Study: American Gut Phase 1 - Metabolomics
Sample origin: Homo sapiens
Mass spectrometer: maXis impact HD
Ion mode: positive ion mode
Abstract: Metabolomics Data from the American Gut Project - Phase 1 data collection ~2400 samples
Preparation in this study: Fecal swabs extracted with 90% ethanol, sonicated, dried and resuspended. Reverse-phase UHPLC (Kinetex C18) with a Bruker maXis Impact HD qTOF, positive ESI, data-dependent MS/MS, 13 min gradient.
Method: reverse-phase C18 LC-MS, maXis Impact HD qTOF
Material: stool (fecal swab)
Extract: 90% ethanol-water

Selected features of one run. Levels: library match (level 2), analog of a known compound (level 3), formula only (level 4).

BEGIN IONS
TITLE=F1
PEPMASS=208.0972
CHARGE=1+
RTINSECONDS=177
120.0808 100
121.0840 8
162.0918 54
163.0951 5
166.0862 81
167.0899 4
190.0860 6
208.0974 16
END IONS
C11H13NO3, seen as [M+H]+. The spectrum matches N-acetylphenylalanine, CC(=O)NC(Cc1ccccc1)C(=O)O (MSI level 2).
Annotated peaks: 208.0974 = C11H14NO3+ precursor | 190.0860 = C11H12NO2+ loss of H2O | 166.0862 = C9H12NO2+ loss of C2H2O | 162.0918 = C10H12NO+ loss of CH2O2 | 120.0808 = C8H10N+ phenylalanine immonium

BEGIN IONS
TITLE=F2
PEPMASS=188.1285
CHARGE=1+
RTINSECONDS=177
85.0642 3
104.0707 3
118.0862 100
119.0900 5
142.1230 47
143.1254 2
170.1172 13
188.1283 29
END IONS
Ion C9H18NO3+, likely [M+H]+ of C9H17NO3; structure open. Likely class: Carboxylic acids and derivatives.
Annotated peaks: 188.1283 = C9H18NO3+ precursor | 170.1172 = C9H16NO2+ loss of H2O | 142.1230 = C8H16NO+ loss of CH2O2 | 118.0862 = C5H12NO2+ loss of C4H6O

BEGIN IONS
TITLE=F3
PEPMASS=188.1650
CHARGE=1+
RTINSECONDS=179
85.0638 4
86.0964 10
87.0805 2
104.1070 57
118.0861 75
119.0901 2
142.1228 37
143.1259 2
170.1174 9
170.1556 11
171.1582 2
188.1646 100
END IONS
Ion C10H22NO2+, likely [M+H]+ of C10H21NO2; structure open.
Candidates for C10H21NO2 [M+H]+, with the chance of each: N-(5-hydroxypentyl)pentanamide, CCCCC(=O)NCCCCCO (0.13) | N-(5-hydroxypentyl)-3-methylbutanamide, CC(C)CC(=O)NCCCCCO (0.03) | CC(C)CC(=O)OCCCCCN (in silico) (0.03) | something else (0.81)
Annotated peaks: 188.1646 = C10H22NO2+ precursor | 142.1228 = C8H16NO+ loss of C2H6O | 118.0861 = C5H12NO2+ loss of C5H10 | 104.1070 = C5H14NO+ loss of C5H8O | 86.0964 = C5H12N+ loss of C5H10O2 | 85.0638 = C5H9O+ loss of C5H13NO

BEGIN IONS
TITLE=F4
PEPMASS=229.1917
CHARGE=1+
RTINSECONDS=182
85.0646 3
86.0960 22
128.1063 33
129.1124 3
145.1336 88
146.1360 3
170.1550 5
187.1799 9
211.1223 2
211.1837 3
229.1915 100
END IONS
Ion C12H25N2O2+, likely [M+H]+ of C12H24N2O2; structure open. Likely class: Carboximidic acids and derivatives.
Candidates for C12H24N2O2 [M+H]+, with the chance of each: CCCCC(=O)NCCCCCNC(C)=O (in silico) (0.16) | CC(=O)NCCCCCNC(=O)CC(C)C (in silico) (0.07) | something else (0.77)
Annotated peaks: 229.1915 = C12H25N2O2+ precursor | 187.1799 = C10H23N2O+ loss of C2H2O | 145.1336 = C7H17N2O+ loss of C5H8O | 128.1063 = C7H14NO+ loss of C5H11NO | 86.0960 = C5H12N+ loss of C7H13NO2

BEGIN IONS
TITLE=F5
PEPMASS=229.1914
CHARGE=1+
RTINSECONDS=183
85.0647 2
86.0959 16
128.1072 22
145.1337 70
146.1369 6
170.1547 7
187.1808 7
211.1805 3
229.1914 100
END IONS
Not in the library, but it fragments like a known compound (CCC(=O)NCCCCCNC(C)=O) offset by +28.0313 = +C2H4. Ion C12H25N2O2+, neutral C12H24N2O2.
Annotated peaks: 229.1914 = C12H25N2O2+ precursor | 211.1805 = C12H23N2O+ loss of H2O | 187.1808 = C10H23N2O+ loss of C2H2O | 170.1547 = C10H20NO+ loss of C2H5NO | 145.1337 = C7H17N2O+ loss of C5H8O | 128.1072 = C7H14NO+ loss of C5H11NO | 86.0959 = C5H12N+ loss of C7H13NO2 | 85.0647 = C5H9O+ loss of C7H16N2O

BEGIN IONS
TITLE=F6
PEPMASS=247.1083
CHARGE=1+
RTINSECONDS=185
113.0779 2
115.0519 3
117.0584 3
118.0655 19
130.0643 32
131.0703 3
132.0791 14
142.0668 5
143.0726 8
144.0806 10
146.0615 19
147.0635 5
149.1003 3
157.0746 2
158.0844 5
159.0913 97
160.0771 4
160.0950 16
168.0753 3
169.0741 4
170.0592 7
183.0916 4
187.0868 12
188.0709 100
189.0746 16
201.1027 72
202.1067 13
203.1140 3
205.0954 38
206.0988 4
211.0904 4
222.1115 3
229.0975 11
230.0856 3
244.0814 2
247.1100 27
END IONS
Neutral formula C13H14N2O3 ([M+H]+); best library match N-Acetyltryptophan, SMILES CC(=O)NC(Cc1c[nH]c2ccccc12)C(=O)O.
Annotated peaks: 247.1100 = C13H15N2O3+ precursor | 229.0975 = C13H13N2O2+ loss of H2O | 201.1027 = C12H13N2O+ loss of CH2O2 | 188.0709 = C11H10NO2+ from *C(Cc1c[nH]c2ccccc12)C(=O)O | 187.0868 = C11H11N2O+ loss of C2H4O2 | 183.0916 = C12H11N2+ loss of CH2O2 + H2O | 170.0592 = C11H8NO+ loss of C2H7NO2 | 159.0913 = C10H11N2+ tryptophan immonium | 144.0806 = C10H10N+ loss of C3H5NO3 | 130.0643 = C9H8N+ indolylmethyl (quinolinium) | 118.0655 = C8H8N+ from *c1c[nH]c2ccccc12

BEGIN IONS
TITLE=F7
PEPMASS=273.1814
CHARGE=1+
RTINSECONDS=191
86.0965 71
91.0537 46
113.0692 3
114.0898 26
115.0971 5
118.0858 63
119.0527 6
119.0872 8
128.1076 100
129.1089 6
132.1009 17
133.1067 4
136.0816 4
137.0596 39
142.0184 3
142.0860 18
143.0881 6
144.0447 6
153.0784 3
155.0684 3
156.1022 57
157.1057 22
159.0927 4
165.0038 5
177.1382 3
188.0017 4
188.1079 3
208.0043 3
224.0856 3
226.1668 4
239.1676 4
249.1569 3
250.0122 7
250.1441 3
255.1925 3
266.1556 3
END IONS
Ion C13H25N2O4+, likely [M+H]+ of C13H24N2O4; structure open. Likely class: Carboxylic acids and derivatives.
Annotated peaks: 159.0927 = C10H11N2+ loss of C3H14O4 | 156.1022 = C8H14NO2+ loss of C5H11NO2 | 144.0447 = C9H6NO+ loss of C4H19NO3 | 142.0860 = C7H12NO2+ loss of C6H13NO2 | 137.0596 = C8H9O2+ loss of C5H16N2O2 | 128.1076 = C7H14NO+ loss of C6H11NO3 | 118.0858 = C5H12NO2+ loss of C8H13NO2 | 91.0537 = C7H7+ loss of C6H18N2O4 | 86.0965 = C5H12N+ loss of C8H13NO4

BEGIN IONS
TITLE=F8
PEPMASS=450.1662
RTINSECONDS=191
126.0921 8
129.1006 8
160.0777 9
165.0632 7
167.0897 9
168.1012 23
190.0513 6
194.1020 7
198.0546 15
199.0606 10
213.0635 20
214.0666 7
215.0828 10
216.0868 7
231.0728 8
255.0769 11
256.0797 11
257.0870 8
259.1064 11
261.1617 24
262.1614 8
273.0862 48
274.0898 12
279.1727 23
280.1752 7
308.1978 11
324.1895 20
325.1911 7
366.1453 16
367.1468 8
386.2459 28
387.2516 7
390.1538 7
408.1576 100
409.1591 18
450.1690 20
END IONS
No annotation.
